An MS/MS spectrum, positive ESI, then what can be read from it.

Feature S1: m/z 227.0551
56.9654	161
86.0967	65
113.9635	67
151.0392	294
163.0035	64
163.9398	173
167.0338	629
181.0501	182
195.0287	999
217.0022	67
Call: The ion is C10H11O6+. Retention 89 s.
Possible structures for C10H10O6 [M+H]+ (probability): 0.16 dimethyl 4,5-dihydroxybenzene-1,2-dicarboxylate, COC(=O)c1cc(O)c(O)cc1C(=O)OC | 0.03 dimethyl 3,5-dihydroxybenzene-1,2-dicarboxylate, COC(=O)c1cc(O)cc(O)c1C(=O)OC | 0.81 none of these
Peak formulas, by exact mass: 195.0287 C9H7O5+ loss of CH4O | 181.0501 C9H9O4+ loss of CH2O2 | 167.0338 C8H7O4+ loss of C2H4O2 | 151.0392 C8H7O3+ loss of C2H4O3

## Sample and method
Source given for the study: environmental samples
Mass spectrometer: Q Exactive
Study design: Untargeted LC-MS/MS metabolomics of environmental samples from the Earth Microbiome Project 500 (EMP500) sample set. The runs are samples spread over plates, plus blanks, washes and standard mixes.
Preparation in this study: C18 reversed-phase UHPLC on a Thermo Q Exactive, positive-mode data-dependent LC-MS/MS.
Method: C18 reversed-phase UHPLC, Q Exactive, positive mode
Project: EMP 500 Metabolomics
MassIVE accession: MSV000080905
